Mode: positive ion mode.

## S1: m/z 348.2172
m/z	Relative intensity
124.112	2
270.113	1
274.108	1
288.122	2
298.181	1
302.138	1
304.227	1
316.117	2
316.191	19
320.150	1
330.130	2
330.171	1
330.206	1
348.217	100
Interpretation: Composition C20H30NO4+; not identified further. Confidence 0.99. Elutes at 403 s.
Fragment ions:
m/z 124.112 C8H14N+
m/z 298.181 C19H24NO2+ (CH6O2 lost)
m/z 304.227 C19H30NO2+ (CO2 lost)
m/z 316.191 C19H26NO3+ (CH4O lost)
m/z 348.217 C20H30NO4+ (precursor)

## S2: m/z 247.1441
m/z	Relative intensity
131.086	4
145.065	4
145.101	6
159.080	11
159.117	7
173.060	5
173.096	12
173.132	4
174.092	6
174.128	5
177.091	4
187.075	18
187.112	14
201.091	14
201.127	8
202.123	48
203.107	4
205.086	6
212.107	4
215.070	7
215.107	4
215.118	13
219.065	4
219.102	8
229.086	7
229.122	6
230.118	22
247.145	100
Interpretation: Composition C14H19N2O2+; not identified further. Confidence 0.98. Elutes at 409 s.
Fragment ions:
m/z 131.086 C10H11+ (C4H8N2O2 lost)
m/z 145.065 C10H9O+ (C4H10N2O lost)
m/z 145.101 C11H13+ (C3H6N2O2 lost)
m/z 159.080 C11H11O+ (C3H8N2O lost)
m/z 159.117 C12H15+ (C2H4N2O2 lost)
m/z 173.060 C11H9O2+ (C3H10N2 lost)
m/z 173.096 C12H13O+ (C2H6N2O lost)
m/z 173.132 C13H17+ (CH2N2O2 lost)
m/z 174.092 C11H12NO+ (C3H7NO lost)
m/z 174.128 C12H16N+ (C2H3NO2 lost)
m/z 177.091 C11H13O2+ (C3H6N2 lost)
m/z 187.075 C12H11O2+ (C2H8N2 lost)
m/z 187.112 C13H15O+ (CH4N2O lost)
m/z 201.091 C13H13O2+ (CH6N2 lost)
m/z 202.123 C13H16NO+ (CH3NO lost)
m/z 203.107 C13H15O2+ (CH4N2 lost)
m/z 212.107 C14H14NO+ (H2O + NH3 lost)
m/z 215.118 C13H15N2O+ (CH4O lost)
m/z 230.118 C14H16NO2+ (NH3 lost)
m/z 247.145 C14H19N2O2+ (precursor)

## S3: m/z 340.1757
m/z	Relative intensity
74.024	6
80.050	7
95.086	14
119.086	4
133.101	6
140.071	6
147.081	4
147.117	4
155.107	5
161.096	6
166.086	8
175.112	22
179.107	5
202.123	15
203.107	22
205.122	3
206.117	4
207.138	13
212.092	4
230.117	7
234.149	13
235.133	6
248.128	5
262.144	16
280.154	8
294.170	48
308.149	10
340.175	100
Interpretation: Likely formula C17H25NO6 ([M+H]+, ion C17H26NO6+). Likely class: Carboxylic acids and derivatives. Confidence 0.98. Elutes at 416 s.
Fragment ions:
m/z 74.024 C2H4NO2+
m/z 80.050 C5H6N+
m/z 95.086 C7H11+
m/z 119.086 C9H11+
m/z 133.101 C10H13+
m/z 140.071 C7H10NO2+
m/z 147.081 C10H11O+ (C7H15NO5 lost)
m/z 147.117 C11H15+ (C6H11NO6 lost)
m/z 155.107 C9H15O2+ (C8H11NO4 lost)
m/z 161.096 C11H13O+ (C6H13NO5 lost)
m/z 166.086 C9H12NO2+ (C8H14O4 lost)
m/z 175.112 C12H15O+ (C5H11NO5 lost)
m/z 179.107 C11H15O2+ (C6H11NO4 lost)
m/z 202.123 C13H16NO+ (C4H10O5 lost)
m/z 203.107 C13H15O2+ (C4H11NO4 lost)
m/z 205.122 C13H17O2+ (C4H9NO4 lost)
m/z 206.117 C12H16NO2+ (C5H10O4 lost)
m/z 207.138 C13H19O2+ (C4H7NO4 lost)
m/z 212.092 C10H14NO4+ (C7H12O2 lost)
m/z 230.117 C14H16NO2+ (C3H10O4 lost)
m/z 234.149 C14H20NO2+ (C3H6O4 lost)
m/z 235.133 C14H19O3+ (C3H7NO3 lost)
m/z 248.128 C14H18NO3+ (C3H8O3 lost)
m/z 262.144 C15H20NO3+ (C2H6O3 lost)
m/z 280.154 C15H22NO4+ (C2H4O2 lost)
m/z 294.170 C16H24NO4+ (CH2O2 lost)
m/z 308.149 C16H22NO5+ (CH4O lost)
m/z 340.175 C17H26NO6+ (precursor)

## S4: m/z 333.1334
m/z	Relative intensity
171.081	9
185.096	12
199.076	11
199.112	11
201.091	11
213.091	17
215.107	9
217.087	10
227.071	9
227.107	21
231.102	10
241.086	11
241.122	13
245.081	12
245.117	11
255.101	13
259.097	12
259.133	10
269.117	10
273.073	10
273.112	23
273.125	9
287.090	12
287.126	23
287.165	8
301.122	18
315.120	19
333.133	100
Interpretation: Composition C18H21O6+; not identified further. Confidence 0.99. Elutes at 429 s.
Fragment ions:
m/z 171.081 C12H11O+ (C6H10O5 lost)
m/z 185.096 C13H13O+ (C5H8O5 lost)
m/z 199.076 C13H11O2+ (C5H10O4 lost)
m/z 199.112 C14H15O+ (C4H6O5 lost)
m/z 201.091 C13H13O2+ (C5H8O4 lost)
m/z 213.091 C14H13O2+ (C4H8O4 lost)
m/z 215.107 C14H15O2+ (C4H6O4 lost)
m/z 217.087 C13H13O3+ (C5H8O3 lost)
m/z 227.071 C14H11O3+ (C4H10O3 lost)
m/z 227.107 C15H15O2+ (C3H6O4 lost)
m/z 231.102 C14H15O3+ (C4H6O3 lost)
m/z 241.086 C15H13O3+ (C3H8O3 lost)
m/z 241.122 C16H17O2+ (C2H4O4 lost)
m/z 245.081 C14H13O4+ (C4H8O2 lost)
m/z 245.117 C15H17O3+ (C3H4O3 lost)
m/z 259.097 C15H15O4+ (C3H6O2 lost)
m/z 259.133 C16H19O3+ (C2H2O3 lost)
m/z 269.117 C17H17O3+ (CH2O2 + H2O lost)
m/z 273.112 C16H17O4+ (C2H4O2 lost)
m/z 333.133 C18H21O6+ (precursor)

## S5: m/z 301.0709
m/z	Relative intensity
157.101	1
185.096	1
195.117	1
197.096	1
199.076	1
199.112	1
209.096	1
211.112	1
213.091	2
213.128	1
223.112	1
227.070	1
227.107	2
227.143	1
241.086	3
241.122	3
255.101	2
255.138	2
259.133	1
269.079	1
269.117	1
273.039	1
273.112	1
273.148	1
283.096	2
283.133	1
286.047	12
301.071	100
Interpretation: Composition C16H13O6+; not identified further. Confidence 0.91. Elutes at 433 s.
Fragment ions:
m/z 185.096 C13H13O+ (C3O5 lost)
m/z 199.076 C13H11O2+ (C3H2O4 lost)
m/z 213.091 C14H13O2+ (C2O4 lost)
m/z 227.070 C14H11O3+ (C2H2O3 lost)
m/z 273.039 C14H9O6+ (C2H4 lost)
m/z 286.047 C15H10O6+•
m/z 301.071 C16H13O6+ (precursor)

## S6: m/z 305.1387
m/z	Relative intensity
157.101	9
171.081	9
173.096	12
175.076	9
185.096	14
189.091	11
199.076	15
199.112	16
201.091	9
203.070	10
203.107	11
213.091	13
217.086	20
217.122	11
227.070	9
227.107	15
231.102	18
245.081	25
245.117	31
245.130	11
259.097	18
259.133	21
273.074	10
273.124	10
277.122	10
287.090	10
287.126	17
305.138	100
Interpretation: Composition C17H21O5+; not identified further. Confidence 1.00. Elutes at 437 s.
Fragment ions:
m/z 157.101 C12H13+ (C5H8O5 lost)
m/z 171.081 C12H11O+ (C5H10O4 lost)
m/z 173.096 C12H13O+ (C5H8O4 lost)
m/z 175.076 C11H11O2+ (C6H10O3 lost)
m/z 185.096 C13H13O+ (C4H8O4 lost)
m/z 189.091 C12H13O2+ (C5H8O3 lost)
m/z 199.076 C13H11O2+ (C4H10O3 lost)
m/z 199.112 C14H15O+ (C3H6O4 lost)
m/z 201.091 C13H13O2+ (C4H8O3 lost)
m/z 203.070 C12H11O3+ (C5H10O2 lost)
m/z 203.107 C13H15O2+ (C4H6O3 lost)
m/z 213.091 C14H13O2+ (C3H8O3 lost)
m/z 217.086 C13H13O3+ (C4H8O2 lost)
m/z 217.122 C14H17O2+ (C3H4O3 lost)
m/z 227.070 C14H11O3+ (C3H10O2 lost)
m/z 227.107 C15H15O2+ (C2H6O3 lost)
m/z 231.102 C14H15O3+ (C3H6O2 lost)
m/z 245.081 C14H13O4+ (C3H8O lost)
m/z 245.117 C15H17O3+ (C2H4O2 lost)
m/z 259.097 C15H15O4+ (C2H6O lost)
m/z 259.133 C16H19O3+ (CH2O2 lost)
m/z 305.138 C17H21O5+ (precursor)

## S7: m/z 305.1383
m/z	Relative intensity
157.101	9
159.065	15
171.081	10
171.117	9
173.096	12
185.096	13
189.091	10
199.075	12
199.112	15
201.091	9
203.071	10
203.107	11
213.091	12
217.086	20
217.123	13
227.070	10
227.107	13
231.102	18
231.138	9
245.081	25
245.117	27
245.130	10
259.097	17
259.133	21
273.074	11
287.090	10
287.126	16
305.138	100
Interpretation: Composition C17H21O5+; not identified further. Confidence 1.00. Elutes at 444 s.
Fragment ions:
m/z 157.101 C12H13+ (C5H8O5 lost)
m/z 159.065 C7H11O4+ (C10H10O lost)
m/z 171.081 C12H11O+ (C5H10O4 lost)
m/z 171.117 C13H15+ (C4H6O5 lost)
m/z 173.096 C12H13O+ (C5H8O4 lost)
m/z 185.096 C13H13O+ (C4H8O4 lost)
m/z 189.091 C12H13O2+ (C5H8O3 lost)
m/z 199.075 C13H11O2+ (C4H10O3 lost)
m/z 199.112 C14H15O+ (C3H6O4 lost)
m/z 201.091 C13H13O2+ (C4H8O3 lost)
m/z 203.071 C12H11O3+ (C5H10O2 lost)
m/z 203.107 C13H15O2+ (C4H6O3 lost)
m/z 213.091 C14H13O2+ (C3H8O3 lost)
m/z 217.086 C13H13O3+ (C4H8O2 lost)
m/z 217.123 C14H17O2+ (C3H4O3 lost)
m/z 227.070 C14H11O3+ (C3H10O2 lost)
m/z 227.107 C15H15O2+ (C2H6O3 lost)
m/z 231.102 C14H15O3+ (C3H6O2 lost)
m/z 231.138 C15H19O2+ (C2H2O3 lost)
m/z 245.081 C14H13O4+ (C3H8O lost)
m/z 245.117 C15H17O3+ (C2H4O2 lost)
m/z 259.097 C15H15O4+ (C2H6O lost)
m/z 259.133 C16H19O3+ (CH2O2 lost)
m/z 305.138 C17H21O5+ (precursor)

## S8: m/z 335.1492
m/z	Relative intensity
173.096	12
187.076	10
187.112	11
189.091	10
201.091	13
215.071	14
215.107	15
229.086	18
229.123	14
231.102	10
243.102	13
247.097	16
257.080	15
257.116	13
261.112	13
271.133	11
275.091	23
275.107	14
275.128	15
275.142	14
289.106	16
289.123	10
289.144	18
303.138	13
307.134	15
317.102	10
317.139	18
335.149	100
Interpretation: Composition C18H23O6+; not identified further. Confidence 0.99. Elutes at 446 s.
Fragment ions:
m/z 173.096 C12H13O+ (C6H10O5 lost)
m/z 187.076 C12H11O2+ (C6H12O4 lost)
m/z 187.112 C13H15O+ (C5H8O5 lost)
m/z 189.091 C12H13O2+ (C6H10O4 lost)
m/z 201.091 C13H13O2+ (C5H10O4 lost)
m/z 215.071 C13H11O3+ (C5H12O3 lost)
m/z 215.107 C14H15O2+ (C4H8O4 lost)
m/z 229.086 C14H13O3+ (C4H10O3 lost)
m/z 229.123 C15H17O2+ (C3H6O4 lost)
m/z 231.102 C14H15O3+ (C4H8O3 lost)
m/z 243.102 C15H15O3+ (C3H8O3 lost)
m/z 247.097 C14H15O4+ (C4H8O2 lost)
m/z 261.112 C15H17O4+ (C3H6O2 lost)
m/z 271.133 C17H19O3+ (CH2O2 + H2O lost)
m/z 275.091 C15H15O5+ (C3H8O lost)
m/z 275.128 C16H19O4+ (C2H4O2 lost)
m/z 289.144 C17H21O4+ (CH2O2 lost)
m/z 317.139 C18H21O5+ (H2O lost)
m/z 335.149 C18H23O6+ (precursor)

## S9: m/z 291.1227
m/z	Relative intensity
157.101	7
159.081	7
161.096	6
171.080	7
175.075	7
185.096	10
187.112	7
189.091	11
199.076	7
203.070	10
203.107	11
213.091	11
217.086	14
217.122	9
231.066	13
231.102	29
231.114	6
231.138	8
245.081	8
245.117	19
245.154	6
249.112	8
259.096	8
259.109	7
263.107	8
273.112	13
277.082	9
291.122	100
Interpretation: Composition C16H19O5+; not identified further. Confidence 1.00. Elutes at 447 s.
Fragment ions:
m/z 157.101 C12H13+ (C4H6O5 lost)
m/z 159.081 C11H11O+ (C5H8O4 lost)
m/z 161.096 C11H13O+ (C5H6O4 lost)
m/z 171.080 C12H11O+ (C4H8O4 lost)
m/z 175.075 C11H11O2+ (C5H8O3 lost)
m/z 185.096 C13H13O+ (C3H6O4 lost)
m/z 187.112 C13H15O+ (C3H4O4 lost)
m/z 189.091 C12H13O2+ (C4H6O3 lost)
m/z 199.076 C13H11O2+ (C3H8O3 lost)
m/z 203.070 C12H11O3+ (C4H8O2 lost)
m/z 203.107 C13H15O2+ (C3H4O3 lost)
m/z 213.091 C14H13O2+ (C2H6O3 lost)
m/z 217.086 C13H13O3+ (C3H6O2 lost)
m/z 217.122 C14H17O2+ (C2H2O3 lost)
m/z 231.066 C13H11O4+ (C3H8O lost)
m/z 231.102 C14H15O3+ (C2H4O2 lost)
m/z 245.081 C14H13O4+ (C2H6O lost)
m/z 245.117 C15H17O3+ (CH2O2 lost)
m/z 249.112 C14H17O4+ (C2H2O lost)
m/z 259.096 C15H15O4+ (CH4O lost)
m/z 273.112 C16H17O4+ (H2O lost)
m/z 291.122 C16H19O5+ (precursor)

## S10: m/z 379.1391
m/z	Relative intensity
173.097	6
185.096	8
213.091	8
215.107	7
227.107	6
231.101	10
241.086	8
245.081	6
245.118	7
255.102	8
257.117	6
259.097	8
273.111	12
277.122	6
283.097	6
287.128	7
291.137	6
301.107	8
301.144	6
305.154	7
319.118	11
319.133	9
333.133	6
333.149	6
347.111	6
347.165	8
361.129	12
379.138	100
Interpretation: Composition C19H23O8+; not identified further. Confidence 0.97. Elutes at 448 s.
Fragment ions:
m/z 173.097 C12H13O+
m/z 185.096 C13H13O+ (C6H10O7 lost)
m/z 213.091 C14H13O2+ (C5H10O6 lost)
m/z 215.107 C14H15O2+ (C5H8O6 lost)
m/z 227.107 C15H15O2+ (C4H8O6 lost)
m/z 231.101 C14H15O3+ (C5H8O5 lost)
m/z 241.086 C15H13O3+ (C4H10O5 lost)
m/z 245.081 C14H13O4+ (C5H10O4 lost)
m/z 245.118 C15H17O3+ (C4H6O5 lost)
m/z 255.102 C16H15O3+ (C3H8O5 lost)
m/z 257.117 C16H17O3+ (C3H6O5 lost)
m/z 259.097 C15H15O4+ (C4H8O4 lost)
m/z 283.097 C17H15O4+ (C2H8O4 lost)
m/z 287.128 C17H19O4+ (C2H4O4 lost)
m/z 301.107 C17H17O5+ (C2H6O3 lost)
m/z 301.144 C18H21O4+ (CH2O4 lost)
m/z 319.118 C17H19O6+ (C2H4O2 lost)
m/z 333.133 C18H21O6+ (CH2O2 lost)
m/z 361.129 C19H21O7+ (H2O lost)
m/z 379.138 C19H23O8+ (precursor)

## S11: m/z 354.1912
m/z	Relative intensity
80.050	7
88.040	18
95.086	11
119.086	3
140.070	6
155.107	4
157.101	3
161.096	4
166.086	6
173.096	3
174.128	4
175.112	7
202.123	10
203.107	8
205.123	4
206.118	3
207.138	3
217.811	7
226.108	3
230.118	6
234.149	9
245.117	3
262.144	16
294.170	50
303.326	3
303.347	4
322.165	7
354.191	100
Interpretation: Likely formula C18H27NO6 ([M+H]+, ion C18H28NO6+). Confidence 0.96. Elutes at 450 s.
Possible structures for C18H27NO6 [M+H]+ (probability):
COC(=O)CC1C(C(C)=CC=CC(C)C(=O)OC)CNC1C(=O)OC (in silico) (0.14)
something else (0.86)
Fragment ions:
m/z 80.050 C5H6N+
m/z 88.040 C3H6NO2+
m/z 95.086 C7H11+
m/z 119.086 C9H11+
m/z 140.070 C7H10NO2+
m/z 155.107 C9H15O2+ (C9H13NO4 lost)
m/z 157.101 C12H13+ (C6H15NO6 lost)
m/z 161.096 C11H13O+ (C7H15NO5 lost)
m/z 166.086 C9H12NO2+ (C9H16O4 lost)
m/z 173.096 C12H13O+ (C6H15NO5 lost)
m/z 174.128 C12H16N+ (C6H12O6 lost)
m/z 175.112 C12H15O+ (C6H13NO5 lost)
m/z 202.123 C13H16NO+ (C5H12O5 lost)
m/z 203.107 C13H15O2+ (C5H13NO4 lost)
m/z 205.123 C13H17O2+ (C5H11NO4 lost)
m/z 206.118 C12H16NO2+ (C6H12O4 lost)
m/z 207.138 C13H19O2+ (C5H9NO4 lost)
m/z 226.108 C11H16NO4+ (C7H12O2 lost)
m/z 234.149 C14H20NO2+ (C4H8O4 lost)
m/z 245.117 C15H17O3+ (C3H11NO3 lost)
m/z 262.144 C15H20NO3+ (C3H8O3 lost)
m/z 294.170 C16H24NO4+ (C2H4O2 lost)
m/z 322.165 C17H24NO5+ (CH4O lost)
m/z 354.191 C18H28NO6+ (precursor)

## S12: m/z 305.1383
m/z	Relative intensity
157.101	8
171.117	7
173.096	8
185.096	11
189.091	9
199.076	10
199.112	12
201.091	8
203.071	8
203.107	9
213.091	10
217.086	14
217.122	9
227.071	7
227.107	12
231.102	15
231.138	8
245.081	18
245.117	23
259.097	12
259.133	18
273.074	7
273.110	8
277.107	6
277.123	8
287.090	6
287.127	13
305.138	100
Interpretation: Composition C17H21O5+; not identified further. Confidence 1.00. Elutes at 458 s.
Fragment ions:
m/z 157.101 C12H13+ (C5H8O5 lost)
m/z 171.117 C13H15+ (C4H6O5 lost)
m/z 173.096 C12H13O+ (C5H8O4 lost)
m/z 185.096 C13H13O+ (C4H8O4 lost)
m/z 189.091 C12H13O2+ (C5H8O3 lost)
m/z 199.076 C13H11O2+ (C4H10O3 lost)
m/z 199.112 C14H15O+ (C3H6O4 lost)
m/z 201.091 C13H13O2+ (C4H8O3 lost)
m/z 203.071 C12H11O3+ (C5H10O2 lost)
m/z 203.107 C13H15O2+ (C4H6O3 lost)
m/z 213.091 C14H13O2+ (C3H8O3 lost)
m/z 217.086 C13H13O3+ (C4H8O2 lost)
m/z 217.122 C14H17O2+ (C3H4O3 lost)
m/z 227.071 C14H11O3+ (C3H10O2 lost)
m/z 227.107 C15H15O2+ (C2H6O3 lost)
m/z 231.102 C14H15O3+ (C3H6O2 lost)
m/z 231.138 C15H19O2+ (C2H2O3 lost)
m/z 245.081 C14H13O4+ (C3H8O lost)
m/z 245.117 C15H17O3+ (C2H4O2 lost)
m/z 259.097 C15H15O4+ (C2H6O lost)
m/z 259.133 C16H19O3+ (CH2O2 lost)
m/z 277.107 C15H17O5+ (C2H4 lost)
m/z 305.138 C17H21O5+ (precursor)

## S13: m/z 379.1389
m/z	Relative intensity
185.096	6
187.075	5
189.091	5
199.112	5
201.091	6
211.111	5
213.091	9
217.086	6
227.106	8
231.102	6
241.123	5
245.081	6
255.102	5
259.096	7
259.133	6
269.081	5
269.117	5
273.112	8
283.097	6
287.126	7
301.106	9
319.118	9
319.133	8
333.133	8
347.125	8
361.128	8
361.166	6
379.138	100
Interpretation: Composition C19H23O8+; not identified further. Confidence 1.00. Elutes at 459 s.
Fragment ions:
m/z 185.096 C13H13O+ (C6H10O7 lost)
m/z 187.075 C12H11O2+ (C7H12O6 lost)
m/z 189.091 C12H13O2+ (C7H10O6 lost)
m/z 199.112 C14H15O+ (C5H8O7 lost)
m/z 201.091 C13H13O2+ (C6H10O6 lost)
m/z 211.111 C15H15O+ (C4H8O7 lost)
m/z 213.091 C14H13O2+ (C5H10O6 lost)
m/z 217.086 C13H13O3+ (C6H10O5 lost)
m/z 231.102 C14H15O3+ (C5H8O5 lost)
m/z 241.123 C16H17O2+ (C3H6O6 lost)
m/z 245.081 C14H13O4+ (C5H10O4 lost)
m/z 255.102 C16H15O3+ (C3H8O5 lost)
m/z 259.096 C15H15O4+ (C4H8O4 lost)
m/z 259.133 C16H19O3+ (C3H4O5 lost)
m/z 269.081 C16H13O4+ (C3H10O4 lost)
m/z 269.117 C17H17O3+ (C2H6O5 lost)
m/z 273.112 C16H17O4+ (C3H6O4 lost)
m/z 283.097 C17H15O4+ (C2H8O4 lost)
m/z 319.118 C17H19O6+ (C2H4O2 lost)
m/z 361.128 C19H21O7+ (H2O lost)
m/z 379.138 C19H23O8+ (precursor)

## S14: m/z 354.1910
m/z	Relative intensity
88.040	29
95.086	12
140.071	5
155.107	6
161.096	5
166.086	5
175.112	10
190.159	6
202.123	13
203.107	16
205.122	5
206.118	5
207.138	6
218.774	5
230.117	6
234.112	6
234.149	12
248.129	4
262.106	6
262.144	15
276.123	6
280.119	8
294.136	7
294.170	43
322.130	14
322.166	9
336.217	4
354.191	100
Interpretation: Likely formula C18H27NO6 ([M+H]+, ion C18H28NO6+). Likely class: Carboxylic acids and derivatives. Confidence 0.91. Elutes at 461 s.
Possible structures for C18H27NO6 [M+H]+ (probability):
COC(=O)CC1C(C(C)=CC=CC(C)C(=O)OC)CNC1C(=O)OC (in silico) (0.12)
something else (0.88)
Fragment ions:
m/z 88.040 C3H6NO2+
m/z 95.086 C7H11+
m/z 140.071 C7H10NO2+
m/z 155.107 C9H15O2+ (C9H13NO4 lost)
m/z 161.096 C11H13O+ (C7H15NO5 lost)
m/z 166.086 C9H12NO2+ (C9H16O4 lost)
m/z 175.112 C12H15O+ (C6H13NO5 lost)
m/z 190.159 C13H20N+ (C5H8O6 lost)
m/z 202.123 C13H16NO+ (C5H12O5 lost)
m/z 203.107 C13H15O2+ (C5H13NO4 lost)
m/z 205.122 C13H17O2+ (C5H11NO4 lost)
m/z 206.118 C12H16NO2+ (C6H12O4 lost)
m/z 207.138 C13H19O2+ (C5H9NO4 lost)
m/z 234.112 C13H16NO3+ (C5H12O3 lost)
m/z 234.149 C14H20NO2+ (C4H8O4 lost)
m/z 248.129 C14H18NO3+ (C4H10O3 lost)
m/z 262.144 C15H20NO3+ (C3H8O3 lost)
m/z 280.119 C14H18NO5+ (C4H10O lost)
m/z 294.170 C16H24NO4+ (C2H4O2 lost)
m/z 322.166 C17H24NO5+ (CH4O lost)
m/z 354.191 C18H28NO6+ (precursor)

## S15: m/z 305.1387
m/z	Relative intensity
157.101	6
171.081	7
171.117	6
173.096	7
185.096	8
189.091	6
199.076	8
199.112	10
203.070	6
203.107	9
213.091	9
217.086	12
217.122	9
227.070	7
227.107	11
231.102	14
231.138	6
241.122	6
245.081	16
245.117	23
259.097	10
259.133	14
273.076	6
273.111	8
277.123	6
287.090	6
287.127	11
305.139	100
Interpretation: Composition C17H21O5+; not identified further. Confidence 1.00. Elutes at 464 s.
Fragment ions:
m/z 157.101 C12H13+ (C5H8O5 lost)
m/z 171.081 C12H11O+ (C5H10O4 lost)
m/z 171.117 C13H15+ (C4H6O5 lost)
m/z 173.096 C12H13O+ (C5H8O4 lost)
m/z 185.096 C13H13O+ (C4H8O4 lost)
m/z 189.091 C12H13O2+ (C5H8O3 lost)
m/z 199.076 C13H11O2+ (C4H10O3 lost)
m/z 199.112 C14H15O+ (C3H6O4 lost)
m/z 203.070 C12H11O3+ (C5H10O2 lost)
m/z 203.107 C13H15O2+ (C4H6O3 lost)
m/z 213.091 C14H13O2+ (C3H8O3 lost)
m/z 217.086 C13H13O3+ (C4H8O2 lost)
m/z 217.122 C14H17O2+ (C3H4O3 lost)
m/z 227.070 C14H11O3+ (C3H10O2 lost)
m/z 227.107 C15H15O2+ (C2H6O3 lost)
m/z 231.102 C14H15O3+ (C3H6O2 lost)
m/z 231.138 C15H19O2+ (C2H2O3 lost)
m/z 241.122 C16H17O2+ (CH2O2 + H2O lost)
m/z 245.081 C14H13O4+ (C3H8O lost)
m/z 245.117 C15H17O3+ (C2H4O2 lost)
m/z 259.097 C15H15O4+ (C2H6O lost)
m/z 259.133 C16H19O3+ (CH2O2 lost)
m/z 305.139 C17H21O5+ (precursor)

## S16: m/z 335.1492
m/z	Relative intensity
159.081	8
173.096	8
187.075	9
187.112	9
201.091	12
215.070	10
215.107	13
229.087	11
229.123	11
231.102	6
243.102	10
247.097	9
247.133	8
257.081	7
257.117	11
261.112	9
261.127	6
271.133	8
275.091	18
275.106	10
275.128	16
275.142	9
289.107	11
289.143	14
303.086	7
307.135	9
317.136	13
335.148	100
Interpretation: Composition C18H23O6+; not identified further. Confidence 0.99. Elutes at 464 s.
Fragment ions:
m/z 159.081 C11H11O+ (C7H12O5 lost)
m/z 173.096 C12H13O+ (C6H10O5 lost)
m/z 187.075 C12H11O2+ (C6H12O4 lost)
m/z 187.112 C13H15O+ (C5H8O5 lost)
m/z 201.091 C13H13O2+ (C5H10O4 lost)
m/z 215.070 C13H11O3+ (C5H12O3 lost)
m/z 215.107 C14H15O2+ (C4H8O4 lost)
m/z 229.087 C14H13O3+ (C4H10O3 lost)
m/z 229.123 C15H17O2+ (C3H6O4 lost)
m/z 231.102 C14H15O3+ (C4H8O3 lost)
m/z 243.102 C15H15O3+ (C3H8O3 lost)
m/z 247.097 C14H15O4+ (C4H8O2 lost)
m/z 247.133 C15H19O3+ (C3H4O3 lost)
m/z 257.081 C15H13O4+ (C3H10O2 lost)
m/z 257.117 C16H17O3+ (C2H6O3 lost)
m/z 261.112 C15H17O4+ (C3H6O2 lost)
m/z 271.133 C17H19O3+ (CH2O2 + H2O lost)
m/z 275.091 C15H15O5+ (C3H8O lost)
m/z 275.128 C16H19O4+ (C2H4O2 lost)
m/z 289.107 C16H17O5+ (C2H6O lost)
m/z 289.143 C17H21O4+ (CH2O2 lost)
m/z 335.148 C18H23O6+ (precursor)

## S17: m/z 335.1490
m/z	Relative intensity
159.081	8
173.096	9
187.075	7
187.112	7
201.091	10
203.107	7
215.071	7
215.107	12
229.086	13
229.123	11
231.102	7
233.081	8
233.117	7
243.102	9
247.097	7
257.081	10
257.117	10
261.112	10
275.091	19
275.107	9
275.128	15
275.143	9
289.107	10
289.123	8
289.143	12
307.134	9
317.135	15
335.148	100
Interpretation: Composition C18H23O6+; not identified further. Confidence 0.99. Elutes at 470 s.
Fragment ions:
m/z 159.081 C11H11O+ (C7H12O5 lost)
m/z 173.096 C12H13O+ (C6H10O5 lost)
m/z 187.075 C12H11O2+ (C6H12O4 lost)
m/z 187.112 C13H15O+ (C5H8O5 lost)
m/z 201.091 C13H13O2+ (C5H10O4 lost)
m/z 203.107 C13H15O2+ (C5H8O4 lost)
m/z 215.071 C13H11O3+ (C5H12O3 lost)
m/z 215.107 C14H15O2+ (C4H8O4 lost)
m/z 229.086 C14H13O3+ (C4H10O3 lost)
m/z 229.123 C15H17O2+ (C3H6O4 lost)
m/z 231.102 C14H15O3+ (C4H8O3 lost)
m/z 233.081 C13H13O4+ (C5H10O2 lost)
m/z 233.117 C14H17O3+ (C4H6O3 lost)
m/z 243.102 C15H15O3+ (C3H8O3 lost)
m/z 247.097 C14H15O4+ (C4H8O2 lost)
m/z 257.081 C15H13O4+ (C3H10O2 lost)
m/z 257.117 C16H17O3+ (C2H6O3 lost)
m/z 261.112 C15H17O4+ (C3H6O2 lost)
m/z 275.091 C15H15O5+ (C3H8O lost)
m/z 275.128 C16H19O4+ (C2H4O2 lost)
m/z 289.107 C16H17O5+ (C2H6O lost)
m/z 289.143 C17H21O4+ (CH2O2 lost)
m/z 335.148 C18H23O6+ (precursor)

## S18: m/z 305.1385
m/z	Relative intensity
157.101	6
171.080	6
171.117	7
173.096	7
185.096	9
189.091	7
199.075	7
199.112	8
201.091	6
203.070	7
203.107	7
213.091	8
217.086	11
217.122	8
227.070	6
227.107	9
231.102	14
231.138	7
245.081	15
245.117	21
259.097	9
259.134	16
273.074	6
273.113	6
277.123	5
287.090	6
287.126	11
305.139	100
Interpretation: Composition C17H21O5+; not identified further. Confidence 1.00. Elutes at 470 s.
Fragment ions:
m/z 157.101 C12H13+ (C5H8O5 lost)
m/z 171.080 C12H11O+ (C5H10O4 lost)
m/z 171.117 C13H15+ (C4H6O5 lost)
m/z 173.096 C12H13O+ (C5H8O4 lost)
m/z 185.096 C13H13O+ (C4H8O4 lost)
m/z 189.091 C12H13O2+ (C5H8O3 lost)
m/z 199.075 C13H11O2+ (C4H10O3 lost)
m/z 199.112 C14H15O+ (C3H6O4 lost)
m/z 201.091 C13H13O2+ (C4H8O3 lost)
m/z 203.070 C12H11O3+ (C5H10O2 lost)
m/z 203.107 C13H15O2+ (C4H6O3 lost)
m/z 213.091 C14H13O2+ (C3H8O3 lost)
m/z 217.086 C13H13O3+ (C4H8O2 lost)
m/z 217.122 C14H17O2+ (C3H4O3 lost)
m/z 227.070 C14H11O3+ (C3H10O2 lost)
m/z 227.107 C15H15O2+ (C2H6O3 lost)
m/z 231.102 C14H15O3+ (C3H6O2 lost)
m/z 231.138 C15H19O2+ (C2H2O3 lost)
m/z 245.081 C14H13O4+ (C3H8O lost)
m/z 245.117 C15H17O3+ (C2H4O2 lost)
m/z 259.097 C15H15O4+ (C2H6O lost)
m/z 259.134 C16H19O3+ (CH2O2 lost)
m/z 273.113 C16H17O4+ (CH4O lost)
m/z 305.139 C17H21O5+ (precursor)

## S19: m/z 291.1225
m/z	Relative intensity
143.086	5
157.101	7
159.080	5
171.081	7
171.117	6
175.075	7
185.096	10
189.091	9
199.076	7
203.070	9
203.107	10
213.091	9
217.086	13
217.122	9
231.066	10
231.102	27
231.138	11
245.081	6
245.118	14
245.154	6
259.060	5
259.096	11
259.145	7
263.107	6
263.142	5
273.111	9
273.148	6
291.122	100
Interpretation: Composition C16H19O5+; not identified further. Confidence 1.00. Elutes at 475 s.
Fragment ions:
m/z 143.086 C11H11+ (C5H8O5 lost)
m/z 157.101 C12H13+ (C4H6O5 lost)
m/z 159.080 C11H11O+ (C5H8O4 lost)
m/z 171.081 C12H11O+ (C4H8O4 lost)
m/z 171.117 C13H15+ (C3H4O5 lost)
m/z 175.075 C11H11O2+ (C5H8O3 lost)
m/z 185.096 C13H13O+ (C3H6O4 lost)
m/z 189.091 C12H13O2+ (C4H6O3 lost)
m/z 199.076 C13H11O2+ (C3H8O3 lost)
m/z 203.070 C12H11O3+ (C4H8O2 lost)
m/z 203.107 C13H15O2+ (C3H4O3 lost)
m/z 213.091 C14H13O2+ (C2H6O3 lost)
m/z 217.086 C13H13O3+ (C3H6O2 lost)
m/z 217.122 C14H17O2+ (C2H2O3 lost)
m/z 231.066 C13H11O4+ (C3H8O lost)
m/z 231.102 C14H15O3+ (C2H4O2 lost)
m/z 245.081 C14H13O4+ (C2H6O lost)
m/z 245.118 C15H17O3+ (CH2O2 lost)
m/z 291.122 C16H19O5+ (precursor)

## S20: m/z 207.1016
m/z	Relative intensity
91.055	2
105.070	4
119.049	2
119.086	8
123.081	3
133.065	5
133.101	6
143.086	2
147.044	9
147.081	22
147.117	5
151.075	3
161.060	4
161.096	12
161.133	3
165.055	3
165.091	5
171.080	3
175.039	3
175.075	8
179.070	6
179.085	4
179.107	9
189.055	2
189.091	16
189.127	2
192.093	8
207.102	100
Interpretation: Composition C12H15O3+; not identified further. Confidence 1.00. Elutes at 478 s.
Fragment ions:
m/z 91.055 C7H7+ (C5H8O3 lost)
m/z 105.070 C8H9+ (C4H6O3 lost)
m/z 119.049 C8H7O+ (C4H8O2 lost)
m/z 119.086 C9H11+ (C3H4O3 lost)
m/z 123.081 C8H11O+ (C4H4O2 lost)
m/z 133.065 C9H9O+ (C3H6O2 lost)
m/z 133.101 C10H13+ (C2H2O3 lost)
m/z 143.086 C11H11+ (CH2O2 + H2O lost)
m/z 147.044 C9H7O2+ (C3H8O lost)
m/z 147.081 C10H11O+ (C2H4O2 lost)
m/z 151.075 C9H11O2+ (C3H4O lost)
m/z 161.060 C10H9O2+ (C2H6O lost)
m/z 161.096 C11H13O+ (CH2O2 lost)
m/z 165.055 C9H9O3+ (C3H6 lost)
m/z 165.091 C10H13O2+ (C2H2O lost)
m/z 171.080 C12H11O+ (2 H2O lost)
m/z 175.075 C11H11O2+ (CH4O lost)
m/z 179.070 C10H11O3+ (C2H4 lost)
m/z 179.107 C11H15O2+ (CO lost)
m/z 189.091 C12H13O2+ (H2O lost)
m/z 207.102 C12H15O3+ (precursor)

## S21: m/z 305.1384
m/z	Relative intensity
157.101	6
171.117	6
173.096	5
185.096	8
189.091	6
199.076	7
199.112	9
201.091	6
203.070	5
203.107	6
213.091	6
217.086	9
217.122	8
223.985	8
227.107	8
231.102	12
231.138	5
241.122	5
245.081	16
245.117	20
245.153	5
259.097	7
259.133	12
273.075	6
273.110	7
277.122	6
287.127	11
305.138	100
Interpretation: Composition C17H21O5+; not identified further. Confidence 1.00. Elutes at 479 s.
Fragment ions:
m/z 157.101 C12H13+ (C5H8O5 lost)
m/z 171.117 C13H15+ (C4H6O5 lost)
m/z 173.096 C12H13O+ (C5H8O4 lost)
m/z 185.096 C13H13O+ (C4H8O4 lost)
m/z 189.091 C12H13O2+ (C5H8O3 lost)
m/z 199.076 C13H11O2+ (C4H10O3 lost)
m/z 199.112 C14H15O+ (C3H6O4 lost)
m/z 201.091 C13H13O2+ (C4H8O3 lost)
m/z 203.070 C12H11O3+ (C5H10O2 lost)
m/z 203.107 C13H15O2+ (C4H6O3 lost)
m/z 213.091 C14H13O2+ (C3H8O3 lost)
m/z 217.086 C13H13O3+ (C4H8O2 lost)
m/z 217.122 C14H17O2+ (C3H4O3 lost)
m/z 227.107 C15H15O2+ (C2H6O3 lost)
m/z 231.102 C14H15O3+ (C3H6O2 lost)
m/z 231.138 C15H19O2+ (C2H2O3 lost)
m/z 241.122 C16H17O2+ (CH2O2 + H2O lost)
m/z 245.081 C14H13O4+ (C3H8O lost)
m/z 245.117 C15H17O3+ (C2H4O2 lost)
m/z 259.097 C15H15O4+ (C2H6O lost)
m/z 259.133 C16H19O3+ (CH2O2 lost)
m/z 305.138 C17H21O5+ (precursor)

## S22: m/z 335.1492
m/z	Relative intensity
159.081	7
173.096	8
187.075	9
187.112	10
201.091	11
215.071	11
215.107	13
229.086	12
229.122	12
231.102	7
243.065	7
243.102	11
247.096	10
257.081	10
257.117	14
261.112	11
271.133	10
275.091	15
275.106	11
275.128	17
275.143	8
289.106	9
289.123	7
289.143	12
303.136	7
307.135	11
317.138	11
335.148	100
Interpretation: Composition C18H23O6+; not identified further. Confidence 0.99. Elutes at 481 s.
Fragment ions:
m/z 159.081 C11H11O+ (C7H12O5 lost)
m/z 173.096 C12H13O+ (C6H10O5 lost)
m/z 187.075 C12H11O2+ (C6H12O4 lost)
m/z 187.112 C13H15O+ (C5H8O5 lost)
m/z 201.091 C13H13O2+ (C5H10O4 lost)
m/z 215.071 C13H11O3+ (C5H12O3 lost)
m/z 215.107 C14H15O2+ (C4H8O4 lost)
m/z 229.086 C14H13O3+ (C4H10O3 lost)
m/z 229.122 C15H17O2+ (C3H6O4 lost)
m/z 231.102 C14H15O3+ (C4H8O3 lost)
m/z 243.102 C15H15O3+ (C3H8O3 lost)
m/z 247.096 C14H15O4+ (C4H8O2 lost)
m/z 257.081 C15H13O4+ (C3H10O2 lost)
m/z 257.117 C16H17O3+ (C2H6O3 lost)
m/z 261.112 C15H17O4+ (C3H6O2 lost)
m/z 271.133 C17H19O3+ (CH2O2 + H2O lost)
m/z 275.128 C16H19O4+ (C2H4O2 lost)
m/z 289.143 C17H21O4+ (CH2O2 lost)
m/z 317.138 C18H21O5+ (H2O lost)
m/z 335.148 C18H23O6+ (precursor)

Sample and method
Listed for the study as a whole: Synechococcus, environmental samples
Mass spectrometer: Orbitrap QExactive HF
Preparation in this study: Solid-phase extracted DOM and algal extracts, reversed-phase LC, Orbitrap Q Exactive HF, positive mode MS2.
This injection: material: mixture of algal extract and marine DOM
Dataset: DOM Interlab-LCMS 2021 - lab15
